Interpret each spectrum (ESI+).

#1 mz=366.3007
294.243   999 <C18H32NO2+ (C4H8O lost)>
234.222   549 <C16H28N+>
133.032   519
136.112   196 <C9H14N+>
178.159   107 <C12H20N+>
87.026   83
167.126   82
166.123   81 <C10H16NO+>
366.300   80 <precursor>
150.128   80 <C10H16N+>
Assignment: Ion formula C22H40NO3+; adduct and structure open. (p = 0.98). Retention 8.8 min.

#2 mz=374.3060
356.296   999 <C24H38NO+ (H2O lost)>
100.075   677 <C5H10NO+>
339.269   652 <C24H35O+ (H2O + NH3 lost)>
135.117   629 <C10H15+>
215.180   608 <C16H23+>
321.259   582 <C24H33+ (2 H2O + NH3 lost)>
147.117   502 <C11H15+>
161.132   487 <C12H17+>
107.085   468 <C8H11+>
201.164   435 <C15H21+>
Assignment: Tentative composition C24H40NO2+. (p = 0.70). Retention 8.9 min.
Structure candidates, most likely first: 0.18 CC(CCC(N)=O)C1CCC2C3CC=C4CC(O)CCC4(C)C3CCC12C as [M+H]+ | 0.05 CC(CCC(N)=O)C1CCC2C3C(O)CC4CC(O)CCC4(C)C3CCC12C as [M+H-H2O]+ | 0.04 CC(CCC(N)=O)C1CCC2C3CC(O)C4CC(O)CCC4(C)C3CCC12C as [M+H-H2O]+ (in silico) | 0.73 something else

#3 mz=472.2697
98.060   999 <C5H8NO+>
412.250   879 <C25H34NO4+ (C2H4O2 lost)>
128.107   839 <C7H14NO+>
154.086   714 <C8H12NO2+>
110.096   668 <C7H12N+>
99.044   492 <C5H7O2+>
180.139   278 <C11H18NO+>
208.133   276 <C12H18NO2+>
268.155   275 <C14H22NO4+>
337.254   243 <C24H33O+>
Assignment: Ion formula C27H38NO6+; adduct and structure open. (p = 1.00). Retention 8.5 min.

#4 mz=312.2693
105.070   999 <C8H9+>
312.269   887 <precursor>
212.143   198 <C15H18N+>
164.143   140 <C11H18N+>
192.175   117 <C13H22N+>
178.159   97 <C12H20N+>
150.128   78 <C10H16N+>
254.190   76 <C18H24N+ (C4H10 lost)>
220.206   74 <C15H26N+ (C7H8 lost)>
240.175   74 <C17H22N+ (C5H12 lost)>
Assignment: Tentative composition C22H34N+. (p = 0.76). Retention 8.7 min.

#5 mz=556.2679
496.246   999 <C26H39ClNO6+ (C2H4O2 lost)>
98.060   454 <C5H8NO+>
268.155   217 <C14H22NO4+>
154.086   204 <C8H12NO2+>
208.133   196 <C12H18NO2+>
316.228   189 <C20H30NO2+>
556.270   93 <precursor>
89.059   91
180.138   87 <C11H18NO+>
145.005   86 <C6H6ClO2+>
Assignment: C28H43ClNO8+; most likely C28H42ClNO8 as [M+H]+. No structure assigned. (p = 0.91). Retention 8.7 min.
Structure candidates for C28H42ClNO8 [M+H]+, most likely first: 0.18 Spliceostatin F, CC(=O)OC(C)C=CC(=O)NC1CC(C)C(CC=C(C)C=CC2CC(O)(CCl)CC(CC(=O)O)O2)OC1C | 0.82 something else

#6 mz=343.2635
253.195   999 <C19H25+ (C4H10O2 lost)>
271.206   180 <C19H27O+ (C4H8O lost)>
143.086   176 <C11H11+>
159.117   173 <C12H15+>
171.117   169 <C13H15+>
145.101   160 <C11H13+>
185.133   138 <C14H17+>
157.101   130 <C12H13+>
325.252   120 <C23H33O+ (H2O lost)>
307.242   112 <C23H31+ (2 H2O lost)>
Assignment: C23H35O2+; most likely C23H38O4 as [M+H-2H2O]+. No structure assigned. Class: Steroids and steroid derivatives. (p = 0.74). Retention 8.7 min.
Structure candidates for C23H38O4 [M+H-2H2O]+, most likely first: 0.15 CC(=O)C(C)C1CCC2C3C(O)CC4CC(O)CCC4(C)C3CC(O)C12C (in silico) | 0.06 CC(C1CO1)C1CCC2C3C(O)CC4CC(O)CCC4(C)C3CC(O)C12C (in silico) | 0.79 something else

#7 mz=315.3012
70.065   999 <C4H8N+>
268.264   304
88.076   232 <C4H10NO+>
58.065   158
297.290   79
95.086   28 <C7H11+>
298.274   23 <C18H36NO2+ (NH3 lost)>
87.092   21 <C4H11N2+>
81.070   20 <C6H9+>
315.300   18 <precursor>
Assignment: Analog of Ornithine-C14:0 (CCCCCCCCCCCCCC(=O)NC(CCCN)C(=O)O); mass difference -27.9949, -CO. So [M+H]+ of C18H38N2O2. The scaffold is a hypothesis. Retention 8.9 min.

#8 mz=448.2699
360.217   999 <C21H30NO4+ (C4H8O2 lost)>
128.107   791 <C7H14NO+>
98.060   483 <C5H8NO+>
145.101   475 <C11H13+>
154.086   404 <C8H12NO2+>
159.116   397 <C12H15+>
110.096   392 <C7H12N+>
337.252   245 <C24H33O+>
180.138   225 <C11H18NO+>
185.132   214 <C14H17+>
Assignment: Ion formula C25H38NO6+; adduct and structure open. (p = 0.97). Retention 8.7 min.

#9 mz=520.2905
460.269   999 <C26H38NO6+ (C2H4O2 lost)>
98.060   632 <C5H8NO+>
318.207   606 <C19H28NO3+>
154.086   360 <C8H12NO2+>
268.155   264 <C14H22NO4+>
208.133   235 <C12H18NO2+>
300.196   225 <C19H26NO2+>
159.117   161 <C12H15+>
360.217   152 <C21H30NO4+>
145.101   143 <C11H13+>
Assignment: Ion formula C28H42NO8+; adduct and structure open. (p = 1.00). Retention 8.6 min.

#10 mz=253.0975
144.044   999 <C9H6NO+>
253.097   674 <precursor>
110.060   180 <C6H8NO+>
172.039   148 <C10H6NO2+ (C5H7N lost)>
55.054   146 <C4H7+>
197.107   139 <C13H13N2+ (C2O2 lost)>
183.055   132 <C11H7N2O+ (C4H6O lost)>
155.060   120 <C10H7N2+ (C5H6O2 lost)>
211.050   115 <C12H7N2O2+ (C3H6 lost)>
82.065   112 <C5H8N+>
Assignment: Ion formula C15H13N2O2+; adduct and structure open. (p = 0.99). Retention 8.9 min.

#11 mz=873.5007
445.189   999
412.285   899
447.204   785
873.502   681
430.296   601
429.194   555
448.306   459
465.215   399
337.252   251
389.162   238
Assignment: No confident match or formula. Retention 8.5 min.

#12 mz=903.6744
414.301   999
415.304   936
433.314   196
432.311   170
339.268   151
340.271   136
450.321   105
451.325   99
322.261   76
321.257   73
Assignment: Not annotated. Retention 8.8 min.

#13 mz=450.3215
414.301   999 <C26H40NO3+ (2 H2O lost)>
339.268   619 <C24H35O+>
201.164   450 <C15H21+>
158.081   413 <C7H12NO3+ (*C(C)CCC(=O)NCC(=O)O)>
76.039   412 <C2H6NO2+>
321.258   381 <C24H33+>
215.179   301 <C16H23+>
175.148   292 <C13H19+>
189.163   200 <C14H21+>
135.116   171 <C10H15+>
Assignment: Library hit: Glycoursodeoxycholic acid; C26H43NO5; [M+H]+; CC(CCC(=O)NCC(=O)O)C1CCC2C3C(O)CC4CC(O)CCC4(C)C3CCC12C. Class: Lipids and lipid-like molecules / Steroids and steroid derivatives. Retention 8.6 min.

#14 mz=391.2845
355.263   999 <C24H35O2+ (2 H2O lost)>
213.164   399 <C16H21+>
159.117   331 <C12H15+>
145.101   302 <C11H13+>
147.117   294 <C11H15+>
161.132   251 <C12H17+>
199.148   250 <C15H19+>
309.258   241 <C23H33+ (CH6O4 lost)>
95.085   226 <C7H11+>
81.070   222
Assignment: [M+H-H2O]+ of cholic acid (C24H40O5); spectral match. CC(CCC(=O)O)C1CCC2C3C(O)CC4CC(O)CCC4(C)C3CC(O)C12C. (Steroids and steroid derivatives). Retention 8.5 min.

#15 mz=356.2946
100.076   999 <C5H10NO+>
356.295   965 <precursor>
215.180   818 <C16H23+>
135.117   796 <C10H15+>
339.268   724 <C24H35O+ (NH3 lost)>
107.085   718 <C8H11+>
161.132   693 <C12H17+>
81.070   637 <C6H9+>
147.117   632 <C11H15+>
109.101   626 <C8H13+>
Assignment: Ion formula C24H38NO+; adduct and structure open. Class: Steroids and steroid derivatives. (p = 0.99). Retention 8.9 min.

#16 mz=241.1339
241.134   999 <precursor>
96.080   289 <C6H10N+>
57.070   143 <C4H9+>
91.054   124 <C7H7+>
79.054   97 <C6H7+>
213.139   93 <C14H17N2+ (CO lost)>
69.070   93 <C5H9+>
55.054   78 <C4H7+>
95.085   77 <C7H11+>
81.070   67 <C6H9+>
Assignment: Tentative composition C15H17N2O+. (p = 0.86). Retention 8.9 min.

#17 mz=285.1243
253.097   999 <C15H13N2O2+ (CH4O lost)>
144.044   435 <C9H6NO+>
197.107   165 <C13H13N2+ (C3H4O3 lost)>
271.108   162 <C15H15N2O3+ (CH2 lost)>
110.060   120 <C6H8NO+>
172.039   94 <C10H6NO2+>
211.050   87 <C12H7N2O2+ (C4H10O lost)>
225.102   73 <C14H13N2O+ (C2H4O2 lost)>
183.055   71 <C11H7N2O+>
224.058   70
Assignment: C16H17N2O3+; most likely C16H16N2O3 as [M+H]+. No structure assigned. Class: Indoles and derivatives. (p = 0.97). Retention 8.8 min.
Structure candidates for C16H16N2O3 [M+H]+, most likely first: 0.48 methyl 5-(1H-indol-3-yl)-2-propyl-1,3-oxazole-4-carboxylate, CCCc1nc(C(=O)OC)c(-c2c[nH]c3ccccc23)o1 | 0.52 something else

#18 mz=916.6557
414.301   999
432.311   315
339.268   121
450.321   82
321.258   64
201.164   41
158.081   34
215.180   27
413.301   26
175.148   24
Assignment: No annotation. Retention 8.6 min.

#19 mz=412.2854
158.081   999 <C7H12NO3+>
76.039   910 <C2H6NO2+>
337.253   899 <C24H33O+ (C2H5NO2 lost)>
319.243   628 <C24H31+ (C2H7NO3 lost)>
199.148   605 <C15H19+>
213.164   605 <C16H21+>
412.286   584 <precursor>
209.133   561 <C16H17+>
159.117   462 <C12H15+>
227.144   414 <C16H19O+>
Assignment: Ion formula C26H38NO3+; adduct and structure open. Class: Steroids and steroid derivatives. (p = 0.99). Retention 8.5 min.

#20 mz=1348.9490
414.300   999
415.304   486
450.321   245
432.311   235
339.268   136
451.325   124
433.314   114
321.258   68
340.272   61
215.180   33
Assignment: No annotation. Retention 8.8 min.

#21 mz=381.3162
109.101   999 <C8H13+>
381.317   927 <precursor>
145.101   851 <C11H13+>
81.070   751 <C6H9+>
159.117   708 <C12H15+>
107.085   597 <C8H11+>
95.085   595 <C7H11+>
93.070   543 <C7H9+>
213.164   534 <C16H21+>
147.117   483 <C11H15+>
Assignment: Ion formula C27H41O+; adduct and structure open. Class: Steroids and steroid derivatives. (p = 1.00). Retention 8.7 min.

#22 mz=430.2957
337.253   999 <C24H33O+ (C2H7NO3 lost)>
412.285   851 <C26H38NO3+ (H2O lost)>
158.081   821 <C7H12NO3+>
76.039   595 <C2H6NO2+>
319.242   535 <C24H31+>
213.164   530 <C16H21+>
199.148   490 <C15H19+>
209.133   297 <C16H17+>
227.180   290 <C17H23+>
227.143   235 <C16H19O+>
Assignment: Ion formula C26H40NO4+; adduct and structure open. Class: Steroids and steroid derivatives. (p = 1.00). Retention 8.5 min.

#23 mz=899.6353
414.300   999 <C26H40NO3+>
339.268   146 <C24H35O+>
432.311   118 <C26H42NO4+>
321.258   74 <C24H33+>
450.321   45 <C26H44NO5+>
215.180   32
158.081   20
229.159   16
211.149   16
304.191   14
Assignment: Ion formula C52H87N2O10+; adduct and structure open. Class: Steroids and steroid derivatives. (p = 1.00). Retention 8.8 min.
Structure candidates for C26H43NO5 [2M+H]+, most likely first: 0.30 glycodeoxycholic acid, CC(CCC(=O)NCC(=O)O)C1CCC2C3CCC4CC(O)CCC4(C)C3CC(O)C12C | 0.29 Glycoursodeoxycholic acid, CC(CCC(=O)NCC(=O)O)C1CCC2C3C(O)CC4CC(O)CCC4(C)C3CCC12C | 0.04 Glycohyodeoxycholic acid, CC(CCC(=O)NCC(=O)O)C1CCC2C3CC(O)C4CC(O)CCC4(C)C3CCC12C | 0.37 something else

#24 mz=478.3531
442.332   999 <C28H44NO3+ (2 H2O lost)>
86.060   855 <C4H8NO+>
104.070   659 <C4H10NO2+>
339.268   364
186.112   232 <C9H16NO3+>
321.258   210
215.179   179 <C16H23+>
87.044   172 <C4H7O2+>
460.342   157 <C28H46NO4+ (H2O lost)>
211.148   83 <C16H19+>
Assignment: C28H48NO5+; most likely C28H47NO5 as [M+H]+. No structure assigned. Class: Steroids and steroid derivatives. (p = 0.94). Retention 8.9 min.
Structure candidates for C28H47NO5 [M+H]+, most likely first: 0.12 CC(CCC(=O)NCCCC(=O)O)C1CCC2C3CCC4CC(O)CCC4(C)C3CC(O)C12C (in silico) | 0.88 something else

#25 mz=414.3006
339.269   999 <C24H35O+ (C2H5NO2 lost)>
414.301   939 <precursor>
321.258   748 <C24H33+ (C2H7NO3 lost)>
76.039   718 <C2H6NO2+>
215.180   659 <C16H23+>
211.149   454 <C16H19+>
135.117   438 <C10H15+>
158.081   435 <C7H12NO3+>
229.159   385 <C16H21O+>
161.133   381 <C12H17+>
Assignment: Ion formula C26H40NO3+; adduct and structure open. Class: Steroids and steroid derivatives. Possibly formed in the source. (p = 1.00). Retention 8.8 min.

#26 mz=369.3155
95.085   999 <C7H11+>
81.070   908 <C6H9+>
147.117   654 <C11H15+>
159.117   634 <C12H15+>
107.086   630 <C8H11+>
135.117   615 <C10H15+>
369.317   595 <precursor>
109.101   586 <C8H13+>
133.101   564 <C10H13+>
145.101   547 <C11H13+>
Assignment: Ion formula C26H41O+; adduct and structure open. (p = 0.99). Retention 8.6 min.

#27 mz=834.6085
355.263   999 <C24H35O2+>
373.274   614 <C24H37O3+>
426.322   115 <C24H44NO5+>
337.253   52 <C24H33O+>
319.243   27
391.285   26
245.154   25
213.164   18
227.143   11
Assignment: Ion formula C48H84NO10+; adduct and structure open. (p = 0.95). Retention 8.5 min.

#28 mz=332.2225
98.060   999 <C5H8NO+>
159.117   360 <C12H15+>
332.223   232 <precursor>
119.085   208 <C9H11+>
121.101   192 <C9H13+>
81.070   169 <C6H9+>
208.133   151 <C12H18NO2+>
109.065   146 <C7H9O+>
154.086   132 <C8H12NO2+>
95.085   119 <C7H11+>
Assignment: Ion formula C20H30NO3+; adduct and structure open. (p = 1.00). Retention 8.6 min.

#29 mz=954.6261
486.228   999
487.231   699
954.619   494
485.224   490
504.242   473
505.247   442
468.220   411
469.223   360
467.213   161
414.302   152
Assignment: Unknown. Retention 8.6 min.

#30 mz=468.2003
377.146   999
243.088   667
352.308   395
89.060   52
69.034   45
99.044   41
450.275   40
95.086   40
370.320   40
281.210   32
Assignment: Unknown. Retention 8.7 min.

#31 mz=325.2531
253.195   999 <C19H25+ (C4H8O lost)>
159.117   357 <C12H15+>
145.101   320 <C11H13+>
143.085   290 <C11H11+>
325.255   285 <precursor>
95.085   285 <C7H11+>
157.101   283 <C12H13+>
81.070   268 <C6H9+>
171.117   265 <C13H15+>
107.085   259 <C8H11+>
Assignment: Ion formula C23H33O+; adduct and structure open. Class: Steroids and steroid derivatives. (p = 1.00). Retention 8.7 min.

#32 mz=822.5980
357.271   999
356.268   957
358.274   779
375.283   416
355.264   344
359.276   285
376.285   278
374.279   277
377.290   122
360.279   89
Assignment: Unknown. Retention 8.5 min.

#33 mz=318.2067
98.060   999 <C5H8NO+>
81.070   287 <C6H9+>
145.101   263 <C11H13+>
318.207   200 <precursor>
93.070   176 <C7H9+>
107.086   157 <C8H11+>
119.086   150 <C9H11+>
121.101   146 <C9H13+>
105.070   121 <C8H9+>
95.086   103 <C7H11+>
Assignment: Ion formula C19H28NO3+; adduct and structure open. (p = 0.99). Retention 8.5 min.

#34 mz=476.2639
98.060   999 <C5H8NO+>
99.063   218
154.086   213 <C8H12NO2+>
209.136   140
208.133   132 <C12H18NO2+>
107.085   126 <C8H11+>
150.091   124 <C9H12NO+>
155.089   118
81.070   114 <C6H9+>
329.164   96
Assignment: Ion formula C26H38NO7+; adduct and structure open. (p = 0.94). Retention 8.6 min.

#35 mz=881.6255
414.300   999 <C26H40NO3+>
432.311   195 <C26H42NO4+>
339.268   151 <C24H35O+>
321.258   77 <C24H33+>
201.164   51 <C15H21+>
158.081   46 <C7H12NO3+>
215.180   38
175.148   30
161.133   26
189.164   22
Assignment: Ion formula C52H85N2O9+; adduct and structure open. Another ion of the same compound would help confirm this. (p = 0.97). Retention 8.6 min.

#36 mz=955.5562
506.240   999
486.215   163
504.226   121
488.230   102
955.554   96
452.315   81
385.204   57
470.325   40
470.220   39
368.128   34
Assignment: No annotation. Retention 8.8 min.

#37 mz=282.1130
120.044   999 <C7H6NO+>
117.070   501 <C9H9+>
72.081   196
136.062   175
105.034   58 <C7H5O+>
138.055   58 <C7H8NO2+>
91.054   49 <C7H7+>
134.096   44 <C9H12N+>
236.108   43 <C16H14NO+ (CH2O2 lost)>
264.104   43
Assignment: Ion formula C17H16NO3+; adduct and structure open. (p = 0.97). Retention 8.8 min.

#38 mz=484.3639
413.306   999 <C27H41O3+ (H9NO3 lost)>
431.316   262 <C27H43O4+ (2 H2O + NH3 lost)>
81.070   215 <C6H9+>
95.085   197 <C7H11+>
311.197   191
89.060   171
86.060   150
210.149   137 <C12H20NO2+>
280.236   109
213.164   105 <C16H21+>
Assignment: Ion formula C27H50NO6+; adduct and structure open. Class: Steroids and steroid derivatives. (p = 1.00). Retention 8.8 min.

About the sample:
Organism or sample type: Burkholderia
Mass spectrometer: Orbitrap ID-X
Medium: 2S4G
Method: Orbitrap ID-X LC-MS/MS
Extract: butanol
Data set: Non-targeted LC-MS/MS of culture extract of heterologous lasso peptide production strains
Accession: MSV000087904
